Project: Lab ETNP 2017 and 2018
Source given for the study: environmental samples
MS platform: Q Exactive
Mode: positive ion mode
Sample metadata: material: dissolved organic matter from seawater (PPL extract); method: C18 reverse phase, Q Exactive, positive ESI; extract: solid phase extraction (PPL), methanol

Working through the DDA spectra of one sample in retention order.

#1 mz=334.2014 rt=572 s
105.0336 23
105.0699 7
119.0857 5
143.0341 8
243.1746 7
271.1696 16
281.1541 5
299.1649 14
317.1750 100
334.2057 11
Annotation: Ion C19H28NO4+, likely [M+NH4]+ of C19H24O4; structure open. Estimated probability 0.98.
Peak formulas, by exact mass: m/z 317.1750 C19H25O4+ (loss of NH3); m/z 299.1649 C19H23O3+ (loss of H2O + NH3); m/z 281.1541 C19H21O2+ (loss of 2 H2O + NH3); m/z 271.1696 C18H23O2+ (loss of CH5NO2); m/z 243.1746 C17H23O+ (loss of C2H5NO3); m/z 143.0341 C6H7O4+; m/z 119.0857 C9H11+; m/z 105.0699 C8H9+; m/z 105.0336 C7H5O+

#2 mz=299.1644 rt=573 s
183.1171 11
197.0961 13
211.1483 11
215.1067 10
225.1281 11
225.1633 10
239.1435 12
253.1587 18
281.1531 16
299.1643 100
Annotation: Composition C19H23O3+; not identified further. Estimated probability 1.00.
Peak formulas, by exact mass: m/z 299.1643 C19H23O3+ (precursor); m/z 281.1531 C19H21O2+ (loss of H2O); m/z 253.1587 C18H21O+ (loss of CH2O2); m/z 239.1435 C17H19O+ (loss of C2H4O2); m/z 225.1633 C17H21+ (loss of C2H2O3); m/z 225.1281 C16H17O+ (loss of C3H6O2); m/z 215.1067 C14H15O2+ (loss of C5H8O); m/z 211.1483 C16H19+ (loss of C3H4O3); m/z 197.0961 C14H13O+; m/z 183.1171 C14H15+

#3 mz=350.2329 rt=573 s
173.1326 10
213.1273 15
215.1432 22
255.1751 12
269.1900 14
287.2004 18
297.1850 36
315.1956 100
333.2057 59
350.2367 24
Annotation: Composition C20H32NO4+; not identified further. Estimated probability 1.00.
Peak formulas, by exact mass: m/z 350.2367 C20H32NO4+ (precursor); m/z 333.2057 C20H29O4+ (loss of NH3); m/z 315.1956 C20H27O3+ (loss of H2O + NH3); m/z 297.1850 C20H25O2+ (loss of 2 H2O + NH3); m/z 287.2004 C19H27O2+ (loss of CH5NO2); m/z 269.1900 C19H25O+ (loss of CH7NO3); m/z 255.1751 C18H23O+ (loss of C2H9NO3); m/z 215.1432 C15H19O+; m/z 173.1326 C13H17+

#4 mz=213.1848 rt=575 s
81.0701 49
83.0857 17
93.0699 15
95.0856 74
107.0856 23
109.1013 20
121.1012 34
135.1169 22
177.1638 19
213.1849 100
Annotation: Ion C13H25O2+, likely [M+H]+ of C13H24O2; structure open. Estimated probability 0.90.
Peak formulas, by exact mass: m/z 213.1849 C13H25O2+ (precursor); m/z 177.1638 C13H21+ (loss of 2 H2O); m/z 135.1169 C10H15+ (loss of C3H10O2); m/z 109.1013 C8H13+; m/z 107.0856 C8H11+; m/z 95.0856 C7H11+; m/z 93.0699 C7H9+; m/z 83.0857 C6H11+; m/z 81.0701 C6H9+

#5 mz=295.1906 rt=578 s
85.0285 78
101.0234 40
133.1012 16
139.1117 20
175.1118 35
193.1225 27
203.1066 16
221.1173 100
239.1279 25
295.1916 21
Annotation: Ion C17H27O4+, likely [M+H]+ of C17H26O4; structure open. Estimated probability 0.86.
Peak formulas, by exact mass: m/z 295.1916 C17H27O4+ (precursor); m/z 239.1279 C13H19O4+ (loss of C4H8); m/z 221.1173 C13H17O3+ (loss of C4H10O); m/z 193.1225 C12H17O2+; m/z 175.1118 C12H15O+; m/z 139.1117 C9H15O+; m/z 133.1012 C10H13+; m/z 101.0234 C4H5O3+; m/z 85.0285 C4H5O2+
